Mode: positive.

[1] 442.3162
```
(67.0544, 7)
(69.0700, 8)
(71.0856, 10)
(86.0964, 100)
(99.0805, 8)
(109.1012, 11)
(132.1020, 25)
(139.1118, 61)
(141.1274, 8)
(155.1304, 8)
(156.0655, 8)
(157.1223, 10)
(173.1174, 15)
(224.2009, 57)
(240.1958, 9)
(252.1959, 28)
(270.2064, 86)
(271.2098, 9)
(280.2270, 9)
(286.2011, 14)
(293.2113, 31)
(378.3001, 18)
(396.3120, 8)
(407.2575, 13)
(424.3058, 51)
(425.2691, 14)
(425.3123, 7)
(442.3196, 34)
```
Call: Ion C24H44NO6+, likely [M+H]+ of C24H43NO6; structure open. Elutes at 4.6 min.
Peak assignments: 67.0544 C5H7+ | 69.0700 C5H9+ | 71.0856 C5H11+ | 86.0964 C5H12N+ | 99.0805 C6H11O+ | 109.1012 C8H13+ | 132.1020 C6H14NO2+ | 139.1118 C9H15O+ | 141.1274 C9H17O+ | 156.0655 C7H10NO3+ | 157.1223 C9H17O2+ | 173.1174 C9H17O3+ | 224.2009 C14H26NO+ | 240.1958 C14H26NO2+ | 252.1959 C15H26NO2+ | 270.2064 C15H28NO3+ | 280.2270 C17H30NO2+ | 286.2011 C15H28NO4+ | 293.2113 C18H29O3+ | 378.3001 C23H40NO3+ loss of CH2O2 + H2O | 396.3120 C23H42NO4+ loss of CH2O2 | 424.3058 C24H42NO5+ loss of H2O | 442.3196 C24H44NO6+ (precursor)

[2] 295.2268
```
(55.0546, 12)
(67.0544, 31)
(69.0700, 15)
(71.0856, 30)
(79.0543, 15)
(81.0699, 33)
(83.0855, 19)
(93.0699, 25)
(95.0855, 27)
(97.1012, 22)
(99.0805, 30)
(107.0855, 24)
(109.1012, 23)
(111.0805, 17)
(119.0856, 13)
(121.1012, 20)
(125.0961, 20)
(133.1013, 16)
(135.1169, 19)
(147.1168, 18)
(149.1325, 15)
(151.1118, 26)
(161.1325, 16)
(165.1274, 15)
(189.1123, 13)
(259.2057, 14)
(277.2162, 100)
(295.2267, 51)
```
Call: Ion formula C18H31O3+; adduct and structure open. Elutes at 4.6 min.
Peak assignments: 55.0546 C4H7+ | 67.0544 C5H7+ | 69.0700 C5H9+ | 71.0856 C5H11+ | 79.0543 C6H7+ | 81.0699 C6H9+ | 83.0855 C6H11+ | 93.0699 C7H9+ | 95.0855 C7H11+ | 97.1012 C7H13+ | 99.0805 C6H11O+ | 107.0855 C8H11+ | 109.1012 C8H13+ | 111.0805 C7H11O+ | 119.0856 C9H11+ | 125.0961 C8H13O+ | 133.1013 C10H13+ | 135.1169 C10H15+ | 147.1168 C11H15+ | 149.1325 C11H17+ | 151.1118 C10H15O+ | 161.1325 C12H17+ | 165.1274 C11H17O+ | 259.2057 C18H27O+ loss of 2 H2O | 277.2162 C18H29O2+ loss of H2O | 295.2267 C18H31O3+ (precursor)

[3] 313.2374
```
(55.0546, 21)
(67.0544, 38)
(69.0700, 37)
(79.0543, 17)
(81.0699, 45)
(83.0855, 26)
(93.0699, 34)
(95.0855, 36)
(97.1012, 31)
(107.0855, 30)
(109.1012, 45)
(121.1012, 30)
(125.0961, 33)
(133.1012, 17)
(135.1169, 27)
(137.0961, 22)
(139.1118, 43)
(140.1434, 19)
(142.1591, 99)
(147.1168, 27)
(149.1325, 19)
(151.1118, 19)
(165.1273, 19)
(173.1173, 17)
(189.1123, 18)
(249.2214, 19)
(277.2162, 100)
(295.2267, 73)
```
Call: Ion formula C18H33O4+; adduct and structure open. Elutes at 4.6 min.
Peak assignments: 55.0546 C4H7+ | 67.0544 C5H7+ | 69.0700 C5H9+ | 79.0543 C6H7+ | 81.0699 C6H9+ | 83.0855 C6H11+ | 93.0699 C7H9+ | 95.0855 C7H11+ | 97.1012 C7H13+ | 107.0855 C8H11+ | 109.1012 C8H13+ | 125.0961 C8H13O+ | 133.1012 C10H13+ | 135.1169 C10H15+ | 137.0961 C9H13O+ | 139.1118 C9H15O+ | 147.1168 C11H15+ | 149.1325 C11H17+ | 151.1118 C10H15O+ | 165.1273 C11H17O+ | 173.1173 C9H17O3+ | 189.1123 C9H17O4+ | 249.2214 C17H29O+ loss of CH2O2 + H2O | 277.2162 C18H29O2+ loss of 2 H2O | 295.2267 C18H31O3+ loss of H2O

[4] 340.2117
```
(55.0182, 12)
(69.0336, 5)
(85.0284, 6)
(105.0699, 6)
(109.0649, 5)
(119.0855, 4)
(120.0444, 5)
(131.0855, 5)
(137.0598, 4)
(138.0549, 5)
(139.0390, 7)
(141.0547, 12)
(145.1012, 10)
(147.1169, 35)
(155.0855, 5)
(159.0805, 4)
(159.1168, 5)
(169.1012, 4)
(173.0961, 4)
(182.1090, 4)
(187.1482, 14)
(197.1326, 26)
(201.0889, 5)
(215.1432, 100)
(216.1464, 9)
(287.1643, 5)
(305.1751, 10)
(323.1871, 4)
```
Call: Ion formula C18H30NO5+; adduct and structure open. Elutes at 4.6 min.
Peak assignments: 55.0182 C3H3O+ | 69.0336 C4H5O+ | 85.0284 C4H5O2+ | 105.0699 C8H9+ | 109.0649 C7H9O+ | 131.0855 C10H11+ | 137.0598 C8H9O2+ | 139.0390 C7H7O3+ | 141.0547 C7H9O3+ | 145.1012 C11H13+ | 147.1169 C11H15+ | 155.0855 C12H11+ | 159.0805 C11H11O+ | 159.1168 C12H15+ | 169.1012 C13H13+ | 173.0961 C12H13O+ | 187.1482 C14H19+ | 197.1326 C15H17+ | 215.1432 C15H19O+ | 287.1643 C18H23O3+ loss of 2 H2O + NH3 | 305.1751 C18H25O4+ loss of H2O + NH3

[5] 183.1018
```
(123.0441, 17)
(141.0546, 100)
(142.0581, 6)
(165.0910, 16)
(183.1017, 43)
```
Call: Ion C10H15O3+, likely [M+H]+ of C10H14O3; structure open. Elutes at 4.7 min.
Candidates for C10H14O3 [M+H]+, with the chance of each: CC1CCC2=C(CC(O)CC2=O)O1 (in silico) 0.06 | CC1CCC2=C(O1)C(O)CCC2=O (in silico) 0.06 | CC(C)C1CC2=C(OCCO2)C1=O 0.03 | Phomopone A, CC1CCC2=C(CCC(O)C2=O)O1 0.03 | CC1CC(O)C2=C(CCCC2=O)O1 (in silico) 0.03 | not listed 0.79
Peak assignments: 123.0441 C7H7O2+ loss of C3H8O | 141.0546 C7H9O3+ loss of C3H6 | 165.0910 C10H13O2+ loss of H2O | 183.1017 C10H15O3+ (precursor)

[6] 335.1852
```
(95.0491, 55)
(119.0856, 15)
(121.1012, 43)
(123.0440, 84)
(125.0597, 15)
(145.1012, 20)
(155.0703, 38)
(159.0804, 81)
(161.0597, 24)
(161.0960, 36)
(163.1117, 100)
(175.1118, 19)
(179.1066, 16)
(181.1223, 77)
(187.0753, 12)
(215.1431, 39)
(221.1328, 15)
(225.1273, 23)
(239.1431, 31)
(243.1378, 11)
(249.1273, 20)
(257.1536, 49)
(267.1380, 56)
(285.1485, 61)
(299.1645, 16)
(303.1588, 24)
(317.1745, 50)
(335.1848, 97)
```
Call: Ion formula C19H27O5+; adduct and structure open. Elutes at 4.6 min.
Peak assignments: 95.0491 C6H7O+ | 119.0856 C9H11+ | 123.0440 C7H7O2+ | 125.0597 C7H9O2+ | 145.1012 C11H13+ | 155.0703 C8H11O3+ | 159.0804 C11H11O+ | 161.0597 C10H9O2+ | 161.0960 C11H13O+ | 163.1117 C11H15O+ | 175.1118 C12H15O+ | 179.1066 C11H15O2+ | 181.1223 C11H17O2+ | 187.0753 C12H11O2+ | 215.1431 C15H19O+ | 221.1328 C17H17+ | 225.1273 C16H17O+ | 239.1431 C17H19O+ loss of C2H8O4 | 243.1378 C16H19O2+ loss of C3H8O3 | 249.1273 C18H17O+ loss of CH10O4 | 257.1536 C17H21O2+ loss of C2H6O3 | 267.1380 C18H19O2+ loss of CH8O3 | 285.1485 C18H21O3+ loss of CH6O2 | 299.1645 C19H23O3+ loss of 2 H2O | 303.1588 C18H23O4+ loss of CH4O | 317.1745 C19H25O4+ loss of H2O | 335.1848 C19H27O5+ (precursor)

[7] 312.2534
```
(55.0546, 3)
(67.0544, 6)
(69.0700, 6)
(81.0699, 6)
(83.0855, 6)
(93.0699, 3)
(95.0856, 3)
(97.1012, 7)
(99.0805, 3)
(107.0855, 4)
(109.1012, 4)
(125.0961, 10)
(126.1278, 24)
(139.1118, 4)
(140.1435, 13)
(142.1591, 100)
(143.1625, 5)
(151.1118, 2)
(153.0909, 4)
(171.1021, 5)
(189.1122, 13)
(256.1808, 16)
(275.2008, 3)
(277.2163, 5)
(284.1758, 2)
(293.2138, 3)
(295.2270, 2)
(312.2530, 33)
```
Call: Ion formula C18H34NO3+; adduct and structure open. Elutes at 4.6 min.
Peak assignments: 67.0544 C5H7+ | 69.0700 C5H9+ | 81.0699 C6H9+ | 83.0855 C6H11+ | 97.1012 C7H13+ | 107.0855 C8H11+ | 109.1012 C8H13+ | 125.0961 C8H13O+ | 139.1118 C9H15O+ | 153.0909 C9H13O2+ | 171.1021 C9H15O3+ | 277.2163 C18H29O2+ loss of H2O + NH3 | 312.2530 C18H34NO3+ (precursor)

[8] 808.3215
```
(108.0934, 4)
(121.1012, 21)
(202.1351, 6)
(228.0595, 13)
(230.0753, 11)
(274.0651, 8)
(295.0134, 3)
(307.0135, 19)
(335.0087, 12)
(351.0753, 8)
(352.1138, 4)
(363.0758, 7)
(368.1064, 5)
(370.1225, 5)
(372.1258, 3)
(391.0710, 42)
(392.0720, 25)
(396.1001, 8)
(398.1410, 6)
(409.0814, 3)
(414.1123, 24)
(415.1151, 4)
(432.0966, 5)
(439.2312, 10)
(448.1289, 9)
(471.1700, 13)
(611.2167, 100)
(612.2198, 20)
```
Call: Unknown. Elutes at 4.7 min.

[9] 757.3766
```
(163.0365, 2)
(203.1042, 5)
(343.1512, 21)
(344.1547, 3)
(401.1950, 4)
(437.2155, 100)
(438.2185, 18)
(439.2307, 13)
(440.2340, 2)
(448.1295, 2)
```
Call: No confident match or formula. Elutes at 4.6 min.

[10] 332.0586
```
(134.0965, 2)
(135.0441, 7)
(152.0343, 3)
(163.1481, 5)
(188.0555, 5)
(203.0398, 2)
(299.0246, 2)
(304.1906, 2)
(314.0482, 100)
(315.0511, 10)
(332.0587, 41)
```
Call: Best formula C16H13NO5S as [M+H]+; not identified further. Elutes at 4.6 min.
Peak assignments: 135.0441 C8H7O2+ | 314.0482 C16H12NO4S+ loss of H2O | 332.0587 C16H14NO5S+ (precursor)

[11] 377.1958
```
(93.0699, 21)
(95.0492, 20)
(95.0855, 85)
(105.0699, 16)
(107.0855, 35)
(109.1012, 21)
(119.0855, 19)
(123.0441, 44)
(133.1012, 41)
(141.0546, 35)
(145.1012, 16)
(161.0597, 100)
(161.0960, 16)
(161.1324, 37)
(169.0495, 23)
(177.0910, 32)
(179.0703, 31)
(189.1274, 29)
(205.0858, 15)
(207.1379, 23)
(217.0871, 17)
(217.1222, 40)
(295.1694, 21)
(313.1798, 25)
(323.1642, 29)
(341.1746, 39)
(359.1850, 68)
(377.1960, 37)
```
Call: Ion formula C21H29O6+; adduct and structure open. Elutes at 4.6 min.
Peak assignments: 93.0699 C7H9+ | 95.0492 C6H7O+ | 95.0855 C7H11+ | 105.0699 C8H9+ | 107.0855 C8H11+ | 109.1012 C8H13+ | 119.0855 C9H11+ | 123.0441 C7H7O2+ | 133.1012 C10H13+ | 141.0546 C7H9O3+ | 145.1012 C11H13+ | 161.0597 C10H9O2+ | 161.0960 C11H13O+ | 161.1324 C12H17+ | 169.0495 C8H9O4+ | 177.0910 C11H13O2+ | 179.0703 C10H11O3+ | 189.1274 C13H17O+ | 205.0858 C12H13O3+ | 207.1379 C13H19O2+ | 217.1222 C14H17O2+ | 295.1694 C20H23O2+ loss of CH6O4 | 313.1798 C20H25O3+ loss of CH2O2 + H2O | 323.1642 C21H23O3+ loss of 3 H2O | 341.1746 C21H25O4+ loss of 2 H2O | 359.1850 C21H27O5+ loss of H2O | 377.1960 C21H29O6+ (precursor)

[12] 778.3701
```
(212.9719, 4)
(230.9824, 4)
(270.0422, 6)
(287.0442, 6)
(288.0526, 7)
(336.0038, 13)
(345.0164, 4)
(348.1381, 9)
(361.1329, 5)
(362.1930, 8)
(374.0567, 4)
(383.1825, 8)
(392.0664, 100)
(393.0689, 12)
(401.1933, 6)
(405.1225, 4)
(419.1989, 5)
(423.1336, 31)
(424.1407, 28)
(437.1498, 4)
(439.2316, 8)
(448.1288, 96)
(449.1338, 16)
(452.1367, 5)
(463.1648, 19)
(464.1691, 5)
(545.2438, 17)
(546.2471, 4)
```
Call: No annotation. Elutes at 4.6 min.

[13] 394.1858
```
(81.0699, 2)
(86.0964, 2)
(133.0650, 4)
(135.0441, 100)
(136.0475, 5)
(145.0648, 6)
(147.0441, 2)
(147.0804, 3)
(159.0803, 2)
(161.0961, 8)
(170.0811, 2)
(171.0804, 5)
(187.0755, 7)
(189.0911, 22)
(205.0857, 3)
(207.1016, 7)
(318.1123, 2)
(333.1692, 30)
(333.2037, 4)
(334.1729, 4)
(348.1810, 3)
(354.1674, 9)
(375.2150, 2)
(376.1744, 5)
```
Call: Ion formula C20H28NO7+; adduct and structure open. Elutes at 4.6 min.
Peak assignments: 133.0650 C9H9O+ | 135.0441 C8H7O2+ | 145.0648 C10H9O+ | 161.0961 C11H13O+ | 171.0804 C12H11O+ | 187.0755 C12H11O2+ | 189.0911 C12H13O2+ | 207.1016 C12H15O3+ | 333.1692 C19H25O5+ loss of CH3NO2 | 376.1744 C20H26NO6+ loss of H2O

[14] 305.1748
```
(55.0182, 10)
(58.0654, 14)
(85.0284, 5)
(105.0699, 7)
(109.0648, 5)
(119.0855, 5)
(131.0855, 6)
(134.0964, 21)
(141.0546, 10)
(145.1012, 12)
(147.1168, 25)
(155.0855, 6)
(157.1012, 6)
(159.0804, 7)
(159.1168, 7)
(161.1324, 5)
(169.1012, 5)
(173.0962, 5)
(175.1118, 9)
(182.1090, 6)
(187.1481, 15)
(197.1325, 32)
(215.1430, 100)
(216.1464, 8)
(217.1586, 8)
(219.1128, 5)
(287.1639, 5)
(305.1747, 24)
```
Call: Ion formula C18H25O4+; adduct and structure open. Elutes at 4.6 min.
Peak assignments: 55.0182 C3H3O+ | 85.0284 C4H5O2+ | 105.0699 C8H9+ | 109.0648 C7H9O+ | 119.0855 C9H11+ | 131.0855 C10H11+ | 141.0546 C7H9O3+ | 145.1012 C11H13+ | 147.1168 C11H15+ | 155.0855 C12H11+ | 157.1012 C12H13+ | 159.0804 C11H11O+ | 159.1168 C12H15+ | 161.1324 C12H17+ | 169.1012 C13H13+ | 173.0962 C12H13O+ | 175.1118 C12H15O+ | 187.1481 C14H19+ | 197.1325 C15H17+ | 215.1430 C15H19O+ loss of C3H6O3 | 217.1586 C15H21O+ loss of C3H4O3 | 287.1639 C18H23O3+ loss of H2O | 305.1747 C18H25O4+ (precursor)

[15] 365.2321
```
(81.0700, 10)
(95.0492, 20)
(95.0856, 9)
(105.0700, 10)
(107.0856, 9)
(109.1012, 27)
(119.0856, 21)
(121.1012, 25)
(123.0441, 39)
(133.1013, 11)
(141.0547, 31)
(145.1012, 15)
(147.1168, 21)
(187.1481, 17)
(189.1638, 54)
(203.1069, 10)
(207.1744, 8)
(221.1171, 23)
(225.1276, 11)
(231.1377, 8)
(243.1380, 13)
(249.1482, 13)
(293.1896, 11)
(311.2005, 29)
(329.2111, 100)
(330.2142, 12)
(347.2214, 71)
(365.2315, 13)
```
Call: Ion formula C21H33O5+; adduct and structure open. Elutes at 4.6 min.
Peak assignments: 81.0700 C6H9+ | 95.0492 C6H7O+ | 95.0856 C7H11+ | 105.0700 C8H9+ | 107.0856 C8H11+ | 109.1012 C8H13+ | 119.0856 C9H11+ | 123.0441 C7H7O2+ | 133.1013 C10H13+ | 141.0547 C7H9O3+ | 145.1012 C11H13+ | 147.1168 C11H15+ | 187.1481 C14H19+ | 189.1638 C14H21+ | 203.1069 C13H15O2+ | 207.1744 C14H23O+ | 221.1171 C13H17O3+ | 231.1377 C15H19O2+ | 249.1482 C15H21O3+ | 293.1896 C21H25O+ loss of H8O4 | 311.2005 C21H27O2+ loss of 3 H2O | 329.2111 C21H29O3+ loss of 2 H2O | 347.2214 C21H31O4+ loss of H2O | 365.2315 C21H33O5+ (precursor)

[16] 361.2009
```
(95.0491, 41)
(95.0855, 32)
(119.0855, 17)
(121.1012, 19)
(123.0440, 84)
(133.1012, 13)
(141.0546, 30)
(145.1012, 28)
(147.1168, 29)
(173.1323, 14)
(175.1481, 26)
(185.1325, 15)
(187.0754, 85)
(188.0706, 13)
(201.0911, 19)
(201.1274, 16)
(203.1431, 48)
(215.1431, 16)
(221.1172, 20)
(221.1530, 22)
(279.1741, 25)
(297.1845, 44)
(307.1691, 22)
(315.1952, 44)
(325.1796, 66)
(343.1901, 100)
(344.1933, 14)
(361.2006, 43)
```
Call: Ion formula C21H29O5+; adduct and structure open. Likely class: Prenol lipids. Elutes at 4.6 min.
Peak assignments: 95.0491 C6H7O+ | 95.0855 C7H11+ | 119.0855 C9H11+ | 123.0440 C7H7O2+ | 133.1012 C10H13+ | 141.0546 C7H9O3+ | 145.1012 C11H13+ | 147.1168 C11H15+ | 173.1323 C13H17+ | 175.1481 C13H19+ | 185.1325 C14H17+ | 187.0754 C12H11O2+ | 201.0911 C13H13O2+ | 201.1274 C14H17O+ | 203.1431 C14H19O+ | 215.1431 C15H19O+ | 221.1172 C13H17O3+ | 221.1530 C14H21O2+ | 279.1741 C20H23O+ loss of CH6O4 | 297.1845 C20H25O2+ loss of CH2O2 + H2O | 307.1691 C21H23O2+ loss of 3 H2O | 315.1952 C20H27O3+ loss of CH2O2 | 325.1796 C21H25O3+ loss of 2 H2O | 343.1901 C21H27O4+ loss of H2O | 361.2006 C21H29O5+ (precursor)

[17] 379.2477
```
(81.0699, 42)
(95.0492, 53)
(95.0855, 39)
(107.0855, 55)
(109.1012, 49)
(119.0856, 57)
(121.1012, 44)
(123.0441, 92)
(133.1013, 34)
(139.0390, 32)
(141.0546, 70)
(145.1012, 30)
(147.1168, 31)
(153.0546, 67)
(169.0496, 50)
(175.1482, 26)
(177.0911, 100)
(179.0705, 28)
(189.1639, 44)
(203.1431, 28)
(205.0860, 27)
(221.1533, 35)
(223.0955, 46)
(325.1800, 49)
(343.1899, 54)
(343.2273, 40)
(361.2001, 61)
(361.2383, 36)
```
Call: Ion C22H35O5+, likely [M+H]+ of C22H34O5; structure open. Elutes at 4.6 min.
Peak assignments: 81.0699 C6H9+ | 95.0492 C6H7O+ | 95.0855 C7H11+ | 107.0855 C8H11+ | 109.1012 C8H13+ | 119.0856 C9H11+ | 123.0441 C7H7O2+ | 133.1013 C10H13+ | 139.0390 C7H7O3+ | 141.0546 C7H9O3+ | 145.1012 C11H13+ | 147.1168 C11H15+ | 153.0546 C8H9O3+ | 169.0496 C8H9O4+ | 175.1482 C13H19+ | 177.0911 C11H13O2+ | 179.0705 C10H11O3+ | 189.1639 C14H21+ | 203.1431 C14H19O+ | 205.0860 C12H13O3+ | 221.1533 C14H21O2+ | 343.2273 C22H31O3+ loss of 2 H2O | 361.2383 C22H33O4+ loss of H2O

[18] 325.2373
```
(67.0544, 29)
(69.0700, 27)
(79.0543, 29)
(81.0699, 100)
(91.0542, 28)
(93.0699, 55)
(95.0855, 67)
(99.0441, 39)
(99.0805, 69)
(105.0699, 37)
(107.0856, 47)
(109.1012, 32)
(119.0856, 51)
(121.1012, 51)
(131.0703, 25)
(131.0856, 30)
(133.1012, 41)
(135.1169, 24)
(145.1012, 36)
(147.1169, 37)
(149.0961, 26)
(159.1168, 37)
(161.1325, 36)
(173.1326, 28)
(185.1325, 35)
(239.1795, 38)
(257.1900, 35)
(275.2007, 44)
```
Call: Ion C19H33O4+, likely [M+H]+ of C19H32O4; structure open. Elutes at 4.6 min.
Peak assignments: 67.0544 C5H7+ | 69.0700 C5H9+ | 79.0543 C6H7+ | 81.0699 C6H9+ | 91.0542 C7H7+ | 93.0699 C7H9+ | 95.0855 C7H11+ | 99.0441 C5H7O2+ | 99.0805 C6H11O+ | 105.0699 C8H9+ | 107.0856 C8H11+ | 109.1012 C8H13+ | 119.0856 C9H11+ | 131.0703 C6H11O3+ | 131.0856 C10H11+ | 133.1012 C10H13+ | 135.1169 C10H15+ | 145.1012 C11H13+ | 147.1169 C11H15+ | 149.0961 C10H13O+ | 159.1168 C12H15+ | 161.1325 C12H17+ | 173.1326 C13H17+ | 239.1795 C18H23+ loss of CH10O4 | 257.1900 C18H25O+ loss of CH8O3 | 275.2007 C18H27O2+ loss of CH6O2

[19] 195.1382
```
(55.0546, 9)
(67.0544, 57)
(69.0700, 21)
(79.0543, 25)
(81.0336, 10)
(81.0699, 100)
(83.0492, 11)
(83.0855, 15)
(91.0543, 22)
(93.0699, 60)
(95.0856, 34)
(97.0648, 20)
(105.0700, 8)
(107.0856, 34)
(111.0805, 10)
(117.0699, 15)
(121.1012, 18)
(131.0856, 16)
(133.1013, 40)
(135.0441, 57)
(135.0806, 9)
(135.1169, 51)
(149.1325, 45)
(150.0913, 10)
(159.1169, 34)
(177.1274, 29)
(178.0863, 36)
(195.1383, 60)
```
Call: Ion formula C12H19O2+; adduct and structure open. Elutes at 4.6 min.
Peak assignments: 55.0546 C4H7+ | 67.0544 C5H7+ | 69.0700 C5H9+ | 79.0543 C6H7+ | 81.0336 C5H5O+ | 81.0699 C6H9+ | 83.0492 C5H7O+ | 83.0855 C6H11+ | 91.0543 C7H7+ | 93.0699 C7H9+ | 95.0856 C7H11+ | 97.0648 C6H9O+ loss of C6H10O | 105.0700 C8H9+ loss of C4H10O2 | 107.0856 C8H11+ loss of C4H8O2 | 111.0805 C7H11O+ loss of C5H8O | 117.0699 C9H9+ loss of C3H10O2 | 131.0856 C10H11+ loss of C2H8O2 | 133.1013 C10H13+ loss of C2H6O2 | 135.0806 C9H11O+ loss of C3H8O | 135.1169 C10H15+ loss of C2H4O2 | 149.1325 C11H17+ loss of CH2O2 | 159.1169 C12H15+ loss of 2 H2O | 177.1274 C12H17O+ loss of H2O | 195.1383 C12H19O2+ (precursor)

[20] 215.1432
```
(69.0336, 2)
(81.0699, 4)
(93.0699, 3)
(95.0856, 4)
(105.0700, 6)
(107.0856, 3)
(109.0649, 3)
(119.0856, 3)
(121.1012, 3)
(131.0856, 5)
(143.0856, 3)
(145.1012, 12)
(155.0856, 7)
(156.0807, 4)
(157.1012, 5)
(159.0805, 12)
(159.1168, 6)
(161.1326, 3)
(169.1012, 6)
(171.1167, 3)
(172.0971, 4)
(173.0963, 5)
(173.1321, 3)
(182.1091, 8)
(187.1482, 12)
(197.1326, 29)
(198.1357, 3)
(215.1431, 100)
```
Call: Ion formula C15H19O+; adduct and structure open. Likely class: Prenol lipids. Elutes at 4.6 min.
Peak assignments: 69.0336 C4H5O+ | 81.0699 C6H9+ | 93.0699 C7H9+ | 95.0856 C7H11+ | 105.0700 C8H9+ | 107.0856 C8H11+ | 109.0649 C7H9O+ | 119.0856 C9H11+ loss of C6H8O | 131.0856 C10H11+ loss of C5H8O | 143.0856 C11H11+ loss of C4H8O | 145.1012 C11H13+ loss of C4H6O | 155.0856 C12H11+ loss of C3H8O | 157.1012 C12H13+ loss of C3H6O | 159.0805 C11H11O+ loss of C4H8 | 159.1168 C12H15+ loss of C3H4O | 161.1326 C12H17+ loss of C3H2O | 169.1012 C13H13+ loss of C2H6O | 171.1167 C13H15+ loss of C2H4O | 173.0963 C12H13O+ loss of C3H6 | 173.1321 C13H17+ loss of C2H2O | 182.1091 C14H14+• | 187.1482 C14H19+ loss of CO | 197.1326 C15H17+ loss of H2O | 215.1431 C15H19O+ (precursor)

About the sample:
Organism: Alternaria
Acquired on: Q Exactive
Preparation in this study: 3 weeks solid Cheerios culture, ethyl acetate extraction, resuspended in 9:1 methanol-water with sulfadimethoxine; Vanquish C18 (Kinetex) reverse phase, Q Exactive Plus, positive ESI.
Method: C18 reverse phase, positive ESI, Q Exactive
Extract: ethyl acetate
Time: 3 weeks
Material: fungal culture extract
Dataset: Chemical and Genetic Fungal Diversity
